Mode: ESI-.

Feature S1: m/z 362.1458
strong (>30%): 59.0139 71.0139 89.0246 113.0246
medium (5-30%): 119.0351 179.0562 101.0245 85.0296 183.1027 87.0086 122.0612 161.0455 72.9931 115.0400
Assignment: Composition C15H24NO9-; not identified further. Estimated probability 0.96. Energy setting: 27.5.
Fragment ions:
- m/z 59.0139 C2H3O2-
- m/z 71.0139 C3H3O2-
- m/z 72.9931 C2HO3-
- m/z 85.0296 C4H5O2-
- m/z 87.0086 C3H3O3-
- m/z 89.0246 C3H5O3-
- m/z 101.0245 C4H5O3-
- m/z 113.0246 C5H5O3-
- m/z 115.0400 C5H7O3-
- m/z 119.0351 C4H7O4-
- m/z 122.0612 C7H8NO-
- m/z 161.0455 C6H9O5-
- m/z 179.0562 C6H11O6-
- m/z 183.1027 C10H15O3-

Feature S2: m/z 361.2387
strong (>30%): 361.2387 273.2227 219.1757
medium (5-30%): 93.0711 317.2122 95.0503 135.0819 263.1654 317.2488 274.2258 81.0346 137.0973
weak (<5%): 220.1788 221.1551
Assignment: C22H33O4-; most likely C22H34O4 as [M-H]-. No structure assigned. Estimated probability 0.98. Energy setting: 27.5.
Fragment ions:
- m/z 81.0346 C5H5O-
- m/z 93.0711 C7H9-
- m/z 95.0503 C6H7O-
- m/z 135.0819 C9H11O-
- m/z 137.0973 C9H13O-
- m/z 219.1757 C15H23O-
- m/z 221.1551 C14H21O2-
- m/z 263.1654 C16H23O3-
- m/z 273.2227 C19H29O-
- m/z 317.2122 C20H29O3-
- m/z 317.2488 C21H33O2-
- m/z 361.2387 precursor

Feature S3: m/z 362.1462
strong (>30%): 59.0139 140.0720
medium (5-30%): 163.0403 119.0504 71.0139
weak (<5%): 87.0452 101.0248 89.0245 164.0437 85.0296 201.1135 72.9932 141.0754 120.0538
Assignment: Composition C15H24NO9-; not identified further. Estimated probability 0.95. Energy setting: 27.5.
Fragment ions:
- m/z 59.0139 C2H3O2-
- m/z 71.0139 C3H3O2-
- m/z 85.0296 C4H5O2-
- m/z 87.0452 C4H7O2-
- m/z 89.0245 C3H5O3-
- m/z 101.0248 C4H5O3-
- m/z 119.0504 C8H7O-
- m/z 140.0720 C7H10NO2-
- m/z 163.0403 C9H7O3-

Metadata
Source given for the study: Rhynchosia volubilis
Acquired on: Q Exactive
Study: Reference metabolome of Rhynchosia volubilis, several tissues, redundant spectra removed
